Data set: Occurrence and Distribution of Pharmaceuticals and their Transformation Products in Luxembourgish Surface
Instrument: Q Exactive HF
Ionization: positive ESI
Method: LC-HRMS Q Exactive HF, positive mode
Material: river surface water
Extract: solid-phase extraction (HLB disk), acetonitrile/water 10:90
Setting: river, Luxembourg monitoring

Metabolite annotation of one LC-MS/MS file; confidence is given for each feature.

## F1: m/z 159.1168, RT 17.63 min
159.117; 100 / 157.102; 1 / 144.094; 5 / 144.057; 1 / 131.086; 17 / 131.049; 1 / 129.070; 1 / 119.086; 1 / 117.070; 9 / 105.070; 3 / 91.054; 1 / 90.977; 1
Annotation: Composition C12H15+; not identified further.
Peaks: m/z 91.054 C7H7+ loss of C5H8; m/z 105.070 C8H9+ loss of C4H6; m/z 117.070 C9H9+ loss of C3H6; m/z 119.086 C9H11+ loss of C3H4; m/z 129.070 C10H9+ loss of C2H6; m/z 131.086 C10H11+ loss of C2H4; m/z 144.094 C11H12+•; m/z 159.117 C12H15+ (precursor)

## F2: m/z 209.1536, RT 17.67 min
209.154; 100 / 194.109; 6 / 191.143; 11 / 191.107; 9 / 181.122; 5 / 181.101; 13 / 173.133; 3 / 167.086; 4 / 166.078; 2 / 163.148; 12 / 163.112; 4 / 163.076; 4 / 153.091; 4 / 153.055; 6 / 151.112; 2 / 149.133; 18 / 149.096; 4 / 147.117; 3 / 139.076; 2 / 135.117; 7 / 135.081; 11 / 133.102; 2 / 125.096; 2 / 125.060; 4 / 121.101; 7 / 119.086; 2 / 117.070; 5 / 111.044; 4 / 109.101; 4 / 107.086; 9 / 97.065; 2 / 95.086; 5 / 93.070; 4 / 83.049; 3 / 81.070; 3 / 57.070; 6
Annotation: Composition C13H21O2+; not identified further.
Peaks: m/z 57.070 C4H9+; m/z 81.070 C6H9+; m/z 83.049 C5H7O+; m/z 93.070 C7H9+; m/z 95.086 C7H11+; m/z 97.065 C6H9O+; m/z 107.086 C8H11+; m/z 109.101 C8H13+; m/z 111.044 C6H7O2+ loss of C7H14; m/z 119.086 C9H11+ loss of C4H10O2; m/z 121.101 C9H13+ loss of C4H8O2; m/z 125.060 C7H9O2+ loss of C6H12; m/z 125.096 C8H13O+ loss of C5H8O; m/z 133.102 C10H13+ loss of C3H8O2; m/z 135.081 C9H11O+ loss of C4H10O; m/z 135.117 C10H15+ loss of C3H6O2; m/z 139.076 C8H11O2+ loss of C5H10; m/z 147.117 C11H15+ loss of C2H6O2; m/z 149.096 C10H13O+ loss of C3H8O; m/z 149.133 C11H17+ loss of C2H4O2; m/z 151.112 C10H15O+ loss of C3H6O; m/z 153.091 C9H13O2+ loss of C4H8; m/z 163.112 C11H15O+ loss of C2H6O; m/z 163.148 C12H19+ loss of CH2O2; m/z 173.133 C13H17+ loss of 2 H2O; m/z 181.122 C11H17O2+ loss of C2H4; m/z 191.143 C13H19O+ loss of H2O; m/z 209.154 C13H21O2+ (precursor)

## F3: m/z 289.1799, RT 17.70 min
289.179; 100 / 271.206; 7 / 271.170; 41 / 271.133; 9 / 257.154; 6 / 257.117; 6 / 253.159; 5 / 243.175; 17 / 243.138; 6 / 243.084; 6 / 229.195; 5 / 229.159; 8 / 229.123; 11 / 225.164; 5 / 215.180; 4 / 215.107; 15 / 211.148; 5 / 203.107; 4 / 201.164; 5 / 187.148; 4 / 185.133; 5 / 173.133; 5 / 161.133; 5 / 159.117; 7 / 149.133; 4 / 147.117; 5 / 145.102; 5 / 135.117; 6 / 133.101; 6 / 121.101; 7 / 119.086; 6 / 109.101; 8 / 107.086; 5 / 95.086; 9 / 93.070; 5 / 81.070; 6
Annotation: Composition C18H25O3+; not identified further.
Peaks: m/z 81.070 C6H9+; m/z 93.070 C7H9+; m/z 95.086 C7H11+; m/z 107.086 C8H11+; m/z 109.101 C8H13+; m/z 119.086 C9H11+; m/z 121.101 C9H13+; m/z 133.101 C10H13+; m/z 135.117 C10H15+; m/z 145.102 C11H13+; m/z 147.117 C11H15+; m/z 149.133 C11H17+; m/z 159.117 C12H15+; m/z 161.133 C12H17+; m/z 173.133 C13H17+; m/z 185.133 C14H17+; m/z 187.148 C14H19+; m/z 201.164 C15H21+ loss of C3H4O3; m/z 203.107 C13H15O2+ loss of C5H10O; m/z 211.148 C16H19+ loss of C2H6O3; m/z 215.107 C14H15O2+ loss of C4H10O; m/z 215.180 C16H23+ loss of C2H2O3; m/z 225.164 C17H21+ loss of CH2O2 + H2O; m/z 229.123 C15H17O2+ loss of C3H8O; m/z 229.159 C16H21O+ loss of C2H4O2; m/z 243.138 C16H19O2+ loss of C2H6O; m/z 243.175 C17H23O+ loss of CH2O2; m/z 253.159 C18H21O+ loss of 2 H2O; m/z 257.154 C17H21O2+ loss of CH4O; m/z 271.170 C18H23O2+ loss of H2O; m/z 289.179 C18H25O3+ (precursor)

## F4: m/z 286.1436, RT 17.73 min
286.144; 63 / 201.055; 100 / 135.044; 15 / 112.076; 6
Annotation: Putatively Piperine (C17H19NO3, [M+H]+): O=C(C=CC=Cc1ccc2c(c1)OCO2)N1CCCCC1.
Peaks: m/z 112.076 C6H10NO+ (*C(=O)N1CCCCC1); m/z 135.044 C8H7O2+; m/z 201.055 C12H9O3+ (*C(=O)C=CC=Cc1ccc2c(c1)OCO2); m/z 286.144 C17H20NO3+ (precursor)

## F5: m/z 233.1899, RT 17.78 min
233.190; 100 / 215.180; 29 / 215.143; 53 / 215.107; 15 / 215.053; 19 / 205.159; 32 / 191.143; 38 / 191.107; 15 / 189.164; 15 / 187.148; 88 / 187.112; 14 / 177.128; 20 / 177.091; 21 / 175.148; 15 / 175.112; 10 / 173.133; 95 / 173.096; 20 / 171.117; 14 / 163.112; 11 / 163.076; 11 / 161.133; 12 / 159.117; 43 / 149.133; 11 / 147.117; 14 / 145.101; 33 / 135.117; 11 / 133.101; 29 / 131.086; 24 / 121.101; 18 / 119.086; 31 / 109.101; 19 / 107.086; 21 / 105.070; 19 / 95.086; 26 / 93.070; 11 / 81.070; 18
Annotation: Composition C16H25O+; not identified further.
Peaks: m/z 81.070 C6H9+; m/z 93.070 C7H9+; m/z 95.086 C7H11+; m/z 105.070 C8H9+; m/z 107.086 C8H11+; m/z 109.101 C8H13+; m/z 119.086 C9H11+; m/z 121.101 C9H13+; m/z 131.086 C10H11+; m/z 133.101 C10H13+; m/z 135.117 C10H15+ loss of C6H10O; m/z 145.101 C11H13+ loss of C5H12O; m/z 147.117 C11H15+ loss of C5H10O; m/z 149.133 C11H17+ loss of C5H8O; m/z 159.117 C12H15+ loss of C4H10O; m/z 161.133 C12H17+ loss of C4H8O; m/z 163.112 C11H15O+ loss of C5H10; m/z 171.117 C13H15+ loss of C3H10O; m/z 173.133 C13H17+ loss of C3H8O; m/z 175.112 C12H15O+ loss of C4H10; m/z 175.148 C13H19+ loss of C3H6O; m/z 177.128 C12H17O+ loss of C4H8; m/z 187.148 C14H19+ loss of C2H6O; m/z 189.164 C14H21+ loss of C2H4O; m/z 191.143 C13H19O+ loss of C3H6; m/z 205.159 C14H21O+ loss of C2H4; m/z 215.180 C16H23+ loss of H2O; m/z 233.190 C16H25O+ (precursor)

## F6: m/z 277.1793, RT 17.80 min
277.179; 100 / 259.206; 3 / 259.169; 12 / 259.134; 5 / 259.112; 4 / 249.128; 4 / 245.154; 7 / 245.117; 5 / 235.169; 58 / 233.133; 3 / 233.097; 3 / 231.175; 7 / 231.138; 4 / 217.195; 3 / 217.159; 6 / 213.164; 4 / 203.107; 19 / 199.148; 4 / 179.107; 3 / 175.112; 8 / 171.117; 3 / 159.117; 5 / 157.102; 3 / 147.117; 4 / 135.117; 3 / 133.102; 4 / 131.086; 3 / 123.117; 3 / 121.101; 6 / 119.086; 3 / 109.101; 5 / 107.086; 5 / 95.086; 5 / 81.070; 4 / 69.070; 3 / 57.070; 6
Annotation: Composition C17H25O3+; not identified further.
Peaks: m/z 57.070 C4H9+; m/z 69.070 C5H9+; m/z 81.070 C6H9+; m/z 95.086 C7H11+; m/z 107.086 C8H11+; m/z 109.101 C8H13+; m/z 119.086 C9H11+; m/z 121.101 C9H13+; m/z 123.117 C9H15+; m/z 131.086 C10H11+; m/z 133.102 C10H13+; m/z 135.117 C10H15+; m/z 147.117 C11H15+; m/z 157.102 C12H13+; m/z 159.117 C12H15+; m/z 171.117 C13H15+; m/z 175.112 C12H15O+; m/z 179.107 C11H15O2+ loss of C6H10O; m/z 199.148 C15H19+ loss of C2H6O3; m/z 203.107 C13H15O2+ loss of C4H10O; m/z 213.164 C16H21+ loss of CH2O2 + H2O; m/z 217.159 C15H21O+ loss of C2H4O2; m/z 231.138 C15H19O2+ loss of C2H6O; m/z 231.175 C16H23O+ loss of CH2O2; m/z 235.169 C15H23O2+ loss of C2H2O; m/z 245.154 C16H21O2+ loss of CH4O; m/z 259.169 C17H23O2+ loss of H2O; m/z 277.179 C17H25O3+ (precursor)

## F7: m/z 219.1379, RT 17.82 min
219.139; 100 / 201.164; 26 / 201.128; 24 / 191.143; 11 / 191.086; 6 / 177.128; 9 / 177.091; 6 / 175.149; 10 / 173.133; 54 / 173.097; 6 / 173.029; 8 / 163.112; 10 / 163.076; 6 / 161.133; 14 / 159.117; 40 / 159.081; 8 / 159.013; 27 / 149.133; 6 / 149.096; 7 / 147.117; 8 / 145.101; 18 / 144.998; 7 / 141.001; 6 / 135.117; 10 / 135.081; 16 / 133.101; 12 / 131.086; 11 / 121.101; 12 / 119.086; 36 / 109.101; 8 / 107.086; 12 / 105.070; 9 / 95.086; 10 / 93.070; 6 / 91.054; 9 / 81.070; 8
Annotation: Composition C14H19O2+; not identified further.
Peaks: m/z 81.070 C6H9+; m/z 91.054 C7H7+; m/z 93.070 C7H9+; m/z 95.086 C7H11+; m/z 105.070 C8H9+; m/z 107.086 C8H11+; m/z 109.101 C8H13+; m/z 119.086 C9H11+; m/z 121.101 C9H13+ loss of C5H6O2; m/z 131.086 C10H11+ loss of C4H8O2; m/z 133.101 C10H13+ loss of C4H6O2; m/z 135.081 C9H11O+ loss of C5H8O; m/z 135.117 C10H15+ loss of C4H4O2; m/z 145.101 C11H13+ loss of C3H6O2; m/z 147.117 C11H15+ loss of C3H4O2; m/z 149.096 C10H13O+ loss of C4H6O; m/z 149.133 C11H17+ loss of C3H2O2; m/z 159.081 C11H11O+ loss of C3H8O; m/z 159.117 C12H15+ loss of C2H4O2; m/z 161.133 C12H17+ loss of C2H2O2; m/z 163.076 C10H11O2+ loss of C4H8; m/z 163.112 C11H15O+ loss of C3H4O; m/z 173.097 C12H13O+ loss of C2H6O; m/z 173.133 C13H17+ loss of CH2O2; m/z 175.149 C13H19+ loss of CO2; m/z 177.091 C11H13O2+ loss of C3H6; m/z 177.128 C12H17O+ loss of C2H2O; m/z 191.143 C13H19O+ loss of CO; m/z 201.128 C14H17O+ loss of H2O; m/z 219.139 C14H19O2+ (precursor)

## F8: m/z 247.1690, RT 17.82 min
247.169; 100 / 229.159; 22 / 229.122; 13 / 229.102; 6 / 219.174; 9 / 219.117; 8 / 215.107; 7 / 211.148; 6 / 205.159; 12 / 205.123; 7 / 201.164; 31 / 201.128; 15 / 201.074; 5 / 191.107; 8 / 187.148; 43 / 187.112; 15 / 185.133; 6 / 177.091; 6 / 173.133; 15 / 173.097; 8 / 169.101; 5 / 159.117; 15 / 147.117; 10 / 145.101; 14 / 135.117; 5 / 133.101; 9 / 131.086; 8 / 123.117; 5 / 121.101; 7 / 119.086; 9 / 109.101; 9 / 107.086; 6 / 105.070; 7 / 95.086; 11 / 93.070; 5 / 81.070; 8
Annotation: Composition C16H23O2+; not identified further.
Peaks: m/z 81.070 C6H9+; m/z 93.070 C7H9+; m/z 95.086 C7H11+; m/z 105.070 C8H9+; m/z 107.086 C8H11+; m/z 109.101 C8H13+; m/z 119.086 C9H11+; m/z 121.101 C9H13+; m/z 123.117 C9H15+; m/z 131.086 C10H11+; m/z 133.101 C10H13+; m/z 135.117 C10H15+; m/z 145.101 C11H13+; m/z 147.117 C11H15+; m/z 159.117 C12H15+ loss of C4H8O2; m/z 169.101 C13H13+ loss of C3H10O2; m/z 173.097 C12H13O+ loss of C4H10O; m/z 173.133 C13H17+ loss of C3H6O2; m/z 177.091 C11H13O2+ loss of C5H10; m/z 185.133 C14H17+ loss of C2H6O2; m/z 187.112 C13H15O+ loss of C3H8O; m/z 187.148 C14H19+ loss of C2H4O2; m/z 191.107 C12H15O2+ loss of C4H8; m/z 201.128 C14H17O+ loss of C2H6O; m/z 201.164 C15H21+ loss of CH2O2; m/z 205.123 C13H17O2+ loss of C3H6; m/z 205.159 C14H21O+ loss of C2H2O; m/z 211.148 C16H19+ loss of 2 H2O; m/z 219.174 C15H23O+ loss of CO; m/z 229.159 C16H21O+ loss of H2O; m/z 247.169 C16H23O2+ (precursor)

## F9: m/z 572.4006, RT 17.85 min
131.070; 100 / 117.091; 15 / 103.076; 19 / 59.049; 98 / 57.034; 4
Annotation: Ion C27H58NO11+, likely [M+NH4]+ of C27H54O11; structure open.
Peaks: m/z 57.034 C3H5O+; m/z 59.049 C3H7O+; m/z 103.076 C5H11O2+; m/z 117.091 C6H13O2+; m/z 131.070 C6H11O3+
Structure candidates for C27H54O11 [M+NH4]+, most likely first: CC(O)COC(C)COC(C)COC(C)COC(C)COC(C)COC(C)COC(C)COC(C)C(=O)O (in silico): 0.10; CC(O)COC(C)COC(C)COC(C)C(=O)OC(C)COC(C)COC(C)COC(C)COC(C)CO: 0.08; CC(O)COC(C)COC(C)COC(C)COC(C)COC(C)COC(C)COC(C)COCCC(=O)O: 0.07; none of these: 0.75

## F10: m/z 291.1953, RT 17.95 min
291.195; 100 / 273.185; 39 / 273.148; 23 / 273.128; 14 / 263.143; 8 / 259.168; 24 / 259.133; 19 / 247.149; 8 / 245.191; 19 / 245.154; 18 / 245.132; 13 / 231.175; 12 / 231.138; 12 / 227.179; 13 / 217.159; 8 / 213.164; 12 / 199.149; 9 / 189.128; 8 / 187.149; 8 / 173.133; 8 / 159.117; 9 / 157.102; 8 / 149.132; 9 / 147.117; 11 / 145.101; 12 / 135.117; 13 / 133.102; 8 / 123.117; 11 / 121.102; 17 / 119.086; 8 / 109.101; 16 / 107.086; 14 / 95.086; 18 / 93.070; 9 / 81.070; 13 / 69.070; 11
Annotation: Composition C18H27O3+; not identified further.
Peaks: m/z 69.070 C5H9+; m/z 81.070 C6H9+; m/z 93.070 C7H9+; m/z 95.086 C7H11+; m/z 107.086 C8H11+; m/z 109.101 C8H13+; m/z 119.086 C9H11+; m/z 121.102 C9H13+; m/z 123.117 C9H15+; m/z 133.102 C10H13+; m/z 135.117 C10H15+; m/z 145.101 C11H13+; m/z 147.117 C11H15+; m/z 149.132 C11H17+; m/z 157.102 C12H13+; m/z 159.117 C12H15+; m/z 173.133 C13H17+; m/z 187.149 C14H19+; m/z 189.128 C13H17O+; m/z 199.149 C15H19+ loss of C3H8O3; m/z 213.164 C16H21+ loss of C2H6O3; m/z 217.159 C15H21O+ loss of C3H6O2; m/z 227.179 C17H23+ loss of CH2O2 + H2O; m/z 231.138 C15H19O2+ loss of C3H8O; m/z 231.175 C16H23O+ loss of C2H4O2; m/z 245.154 C16H21O2+ loss of C2H6O; m/z 245.191 C17H25O+ loss of CH2O2; m/z 273.185 C18H25O2+ loss of H2O; m/z 291.195 C18H27O3+ (precursor)

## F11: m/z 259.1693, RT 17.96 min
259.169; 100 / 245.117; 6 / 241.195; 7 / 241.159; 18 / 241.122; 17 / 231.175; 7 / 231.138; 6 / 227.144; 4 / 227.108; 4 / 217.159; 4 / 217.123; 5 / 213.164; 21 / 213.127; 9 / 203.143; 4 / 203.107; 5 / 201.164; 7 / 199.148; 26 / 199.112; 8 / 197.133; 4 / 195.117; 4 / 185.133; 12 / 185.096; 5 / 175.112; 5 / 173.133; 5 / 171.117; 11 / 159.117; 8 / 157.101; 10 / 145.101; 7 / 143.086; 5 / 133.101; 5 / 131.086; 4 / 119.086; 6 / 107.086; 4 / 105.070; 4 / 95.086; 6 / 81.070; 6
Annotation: Composition C17H23O2+; not identified further.
Peaks: m/z 81.070 C6H9+; m/z 95.086 C7H11+; m/z 105.070 C8H9+; m/z 107.086 C8H11+; m/z 119.086 C9H11+; m/z 131.086 C10H11+; m/z 133.101 C10H13+; m/z 143.086 C11H11+; m/z 145.101 C11H13+; m/z 157.101 C12H13+; m/z 159.117 C12H15+; m/z 171.117 C13H15+ loss of C4H8O2; m/z 173.133 C13H17+ loss of C4H6O2; m/z 175.112 C12H15O+ loss of C5H8O; m/z 185.096 C13H13O+ loss of C4H10O; m/z 185.133 C14H17+ loss of C3H6O2; m/z 195.117 C15H15+ loss of C2H8O2; m/z 197.133 C15H17+ loss of C2H6O2; m/z 199.112 C14H15O+ loss of C3H8O; m/z 199.148 C15H19+ loss of C2H4O2; m/z 201.164 C15H21+ loss of C2H2O2; m/z 203.107 C13H15O2+ loss of C4H8; m/z 203.143 C14H19O+ loss of C3H4O; m/z 213.127 C15H17O+ loss of C2H6O; m/z 213.164 C16H21+ loss of CH2O2; m/z 217.123 C14H17O2+ loss of C3H6; m/z 217.159 C15H21O+ loss of C2H2O; m/z 227.144 C16H19O+ loss of CH4O; m/z 231.138 C15H19O2+ loss of C2H4; m/z 231.175 C16H23O+ loss of CO; m/z 241.159 C17H21O+ loss of H2O; m/z 259.169 C17H23O2+ (precursor)

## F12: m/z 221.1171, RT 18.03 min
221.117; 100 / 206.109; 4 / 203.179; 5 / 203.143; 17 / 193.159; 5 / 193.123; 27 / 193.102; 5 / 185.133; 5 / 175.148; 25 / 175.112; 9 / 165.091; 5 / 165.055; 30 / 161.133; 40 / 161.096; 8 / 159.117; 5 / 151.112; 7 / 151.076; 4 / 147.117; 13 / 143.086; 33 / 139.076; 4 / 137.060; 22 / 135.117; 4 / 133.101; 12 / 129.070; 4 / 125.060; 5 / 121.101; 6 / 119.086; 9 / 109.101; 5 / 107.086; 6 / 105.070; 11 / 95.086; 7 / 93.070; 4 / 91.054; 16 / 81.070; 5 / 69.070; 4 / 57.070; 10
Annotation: Tentative composition C13H17O3+.
Peaks: m/z 57.070 C4H9+; m/z 69.070 C5H9+; m/z 81.070 C6H9+; m/z 91.054 C7H7+; m/z 93.070 C7H9+; m/z 95.086 C7H11+; m/z 105.070 C8H9+; m/z 107.086 C8H11+; m/z 109.101 C8H13+; m/z 119.086 C9H11+; m/z 121.101 C9H13+; m/z 125.060 C7H9O2+ loss of C6H8O; m/z 129.070 C10H9+ loss of C3H8O3; m/z 133.101 C10H13+ loss of C3H4O3; m/z 135.117 C10H15+ loss of C3H2O3; m/z 137.060 C8H9O2+ loss of C5H8O; m/z 139.076 C8H11O2+ loss of C5H6O; m/z 143.086 C11H11+ loss of C2H6O3; m/z 147.117 C11H15+ loss of C2H2O3; m/z 151.076 C9H11O2+ loss of C4H6O; m/z 151.112 C10H15O+ loss of C3H2O2; m/z 159.117 C12H15+ loss of CH2O3; m/z 161.096 C11H13O+ loss of C2H4O2; m/z 165.055 C9H9O3+ loss of C4H8; m/z 165.091 C10H13O2+ loss of C3H4O; m/z 175.112 C12H15O+ loss of CH2O2; m/z 193.123 C12H17O2+ loss of CO; m/z 221.117 C13H17O3+ (precursor)

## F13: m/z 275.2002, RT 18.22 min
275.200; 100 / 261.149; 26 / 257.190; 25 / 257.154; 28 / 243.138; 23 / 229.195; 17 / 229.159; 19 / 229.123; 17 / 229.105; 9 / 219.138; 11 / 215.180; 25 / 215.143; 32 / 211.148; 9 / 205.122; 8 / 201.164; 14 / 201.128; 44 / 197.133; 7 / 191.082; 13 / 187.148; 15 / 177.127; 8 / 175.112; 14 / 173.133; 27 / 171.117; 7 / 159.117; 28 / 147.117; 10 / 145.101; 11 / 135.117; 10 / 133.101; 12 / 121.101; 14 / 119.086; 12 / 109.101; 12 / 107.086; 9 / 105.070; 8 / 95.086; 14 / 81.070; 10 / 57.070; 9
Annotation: Composition C18H27O2+; not identified further.
Peaks: m/z 57.070 C4H9+; m/z 81.070 C6H9+; m/z 95.086 C7H11+; m/z 105.070 C8H9+; m/z 107.086 C8H11+; m/z 109.101 C8H13+; m/z 119.086 C9H11+; m/z 121.101 C9H13+; m/z 133.101 C10H13+; m/z 135.117 C10H15+; m/z 145.101 C11H13+; m/z 147.117 C11H15+; m/z 159.117 C12H15+; m/z 171.117 C13H15+; m/z 173.133 C13H17+; m/z 175.112 C12H15O+; m/z 177.127 C12H17O+ loss of C6H10O; m/z 187.148 C14H19+ loss of C4H8O2; m/z 197.133 C15H17+ loss of C3H10O2; m/z 201.128 C14H17O+ loss of C4H10O; m/z 201.164 C15H21+ loss of C3H6O2; m/z 205.122 C13H17O2+ loss of C5H10; m/z 211.148 C16H19+ loss of C2H8O2; m/z 215.143 C15H19O+ loss of C3H8O; m/z 215.180 C16H23+ loss of C2H4O2; m/z 219.138 C14H19O2+ loss of C4H8; m/z 229.159 C16H21O+ loss of C2H6O; m/z 229.195 C17H25+ loss of CH2O2; m/z 257.190 C18H25O+ loss of H2O; m/z 275.200 C18H27O2+ (precursor)

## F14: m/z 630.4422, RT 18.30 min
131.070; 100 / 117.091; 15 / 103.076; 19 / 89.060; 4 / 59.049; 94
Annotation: Ion C30H64NO12+, likely [M+NH4]+ of C30H60O12; structure open.
Peaks: m/z 59.049 C3H7O+; m/z 89.060 C4H9O2+; m/z 103.076 C5H11O2+; m/z 117.091 C6H13O2+; m/z 131.070 C6H11O3+
Structure candidates for C30H60O12 [M+NH4]+, most likely first: CC(O)COC(C)COC(C)COC(C)COC(C)COC(C)COC(C)COC(C)COC(C)COC(C)C(=O)O (in silico): 0.11; CC(O)COC(C)COC(C)COC(C)COC(C)COC(C)COC(C)COC(C)COC(C)COCCC(=O)O: 0.04; none of these: 0.85

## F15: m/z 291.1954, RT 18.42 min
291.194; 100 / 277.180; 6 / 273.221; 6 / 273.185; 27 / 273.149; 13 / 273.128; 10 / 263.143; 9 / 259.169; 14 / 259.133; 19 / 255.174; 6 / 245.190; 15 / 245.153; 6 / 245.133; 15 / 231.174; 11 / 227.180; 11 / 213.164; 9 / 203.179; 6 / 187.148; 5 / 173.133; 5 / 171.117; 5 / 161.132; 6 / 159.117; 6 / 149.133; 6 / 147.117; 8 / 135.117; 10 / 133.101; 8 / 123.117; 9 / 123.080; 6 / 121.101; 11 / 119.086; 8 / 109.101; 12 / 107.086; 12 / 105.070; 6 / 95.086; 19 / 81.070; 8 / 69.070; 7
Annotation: Composition C18H27O3+; not identified further.
Peaks: m/z 69.070 C5H9+; m/z 81.070 C6H9+; m/z 95.086 C7H11+; m/z 105.070 C8H9+; m/z 107.086 C8H11+; m/z 109.101 C8H13+; m/z 119.086 C9H11+; m/z 121.101 C9H13+; m/z 123.080 C8H11O+; m/z 123.117 C9H15+; m/z 133.101 C10H13+; m/z 135.117 C10H15+; m/z 147.117 C11H15+; m/z 149.133 C11H17+; m/z 159.117 C12H15+; m/z 161.132 C12H17+; m/z 171.117 C13H15+; m/z 173.133 C13H17+; m/z 187.148 C14H19+; m/z 203.179 C15H23+ loss of C3H4O3; m/z 213.164 C16H21+ loss of C2H6O3; m/z 227.180 C17H23+ loss of CH2O2 + H2O; m/z 231.174 C16H23O+ loss of C2H4O2; m/z 245.153 C16H21O2+ loss of C2H6O; m/z 245.190 C17H25O+ loss of CH2O2; m/z 255.174 C18H23O+ loss of 2 H2O; m/z 259.169 C17H23O2+ loss of CH4O; m/z 273.185 C18H25O2+ loss of H2O; m/z 277.180 C17H25O3+ loss of CH2; m/z 291.194 C18H27O3+ (precursor)

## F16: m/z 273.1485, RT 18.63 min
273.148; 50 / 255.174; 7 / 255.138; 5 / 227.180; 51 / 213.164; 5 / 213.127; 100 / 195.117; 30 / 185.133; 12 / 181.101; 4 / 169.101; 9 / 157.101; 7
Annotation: Composition C17H21O3+; not identified further.
Peaks: m/z 157.101 C12H13+; m/z 169.101 C13H13+; m/z 181.101 C14H13+ loss of C3H8O3; m/z 185.133 C14H17+ loss of C3H4O3; m/z 195.117 C15H15+ loss of C2H6O3; m/z 213.127 C15H17O+ loss of C2H4O2; m/z 255.138 C17H19O2+ loss of H2O; m/z 273.148 C17H21O3+ (precursor)

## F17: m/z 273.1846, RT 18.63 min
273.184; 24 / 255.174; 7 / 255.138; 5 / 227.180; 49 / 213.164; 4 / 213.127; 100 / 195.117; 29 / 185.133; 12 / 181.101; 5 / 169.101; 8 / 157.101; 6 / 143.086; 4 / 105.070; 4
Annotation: Composition C18H25O2+; not identified further.
Peaks: m/z 105.070 C8H9+; m/z 143.086 C11H11+; m/z 157.101 C12H13+; m/z 169.101 C13H13+; m/z 185.133 C14H17+ loss of C4H8O2; m/z 195.117 C15H15+ loss of C3H10O2; m/z 213.127 C15H17O+ loss of C3H8O; m/z 213.164 C16H21+ loss of C2H4O2; m/z 227.180 C17H23+ loss of CH2O2; m/z 255.174 C18H23O+ loss of H2O; m/z 273.184 C18H25O2+ (precursor)

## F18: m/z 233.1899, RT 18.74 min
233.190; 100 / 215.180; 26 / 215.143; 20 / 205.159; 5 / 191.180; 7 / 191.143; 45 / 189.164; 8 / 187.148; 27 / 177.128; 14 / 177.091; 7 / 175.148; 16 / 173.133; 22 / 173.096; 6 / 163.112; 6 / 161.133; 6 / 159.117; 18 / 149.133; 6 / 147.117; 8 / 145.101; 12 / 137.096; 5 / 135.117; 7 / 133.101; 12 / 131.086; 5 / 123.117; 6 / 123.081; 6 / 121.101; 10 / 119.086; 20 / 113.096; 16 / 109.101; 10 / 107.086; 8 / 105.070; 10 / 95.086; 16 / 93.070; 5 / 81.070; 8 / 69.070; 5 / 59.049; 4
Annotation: Composition C16H25O+; not identified further.
Peaks: m/z 59.049 C3H7O+; m/z 69.070 C5H9+; m/z 81.070 C6H9+; m/z 93.070 C7H9+; m/z 95.086 C7H11+; m/z 105.070 C8H9+; m/z 107.086 C8H11+; m/z 109.101 C8H13+; m/z 113.096 C7H13O+; m/z 119.086 C9H11+; m/z 121.101 C9H13+; m/z 123.081 C8H11O+; m/z 123.117 C9H15+; m/z 131.086 C10H11+; m/z 133.101 C10H13+; m/z 135.117 C10H15+ loss of C6H10O; m/z 137.096 C9H13O+ loss of C7H12; m/z 145.101 C11H13+ loss of C5H12O; m/z 147.117 C11H15+ loss of C5H10O; m/z 149.133 C11H17+ loss of C5H8O; m/z 159.117 C12H15+ loss of C4H10O; m/z 161.133 C12H17+ loss of C4H8O; m/z 163.112 C11H15O+ loss of C5H10; m/z 173.133 C13H17+ loss of C3H8O; m/z 175.148 C13H19+ loss of C3H6O; m/z 177.128 C12H17O+ loss of C4H8; m/z 187.148 C14H19+ loss of C2H6O; m/z 189.164 C14H21+ loss of C2H4O; m/z 191.143 C13H19O+ loss of C3H6; m/z 191.180 C14H23+ loss of C2H2O; m/z 205.159 C14H21O+ loss of C2H4; m/z 215.180 C16H23+ loss of H2O; m/z 233.190 C16H25O+ (precursor)
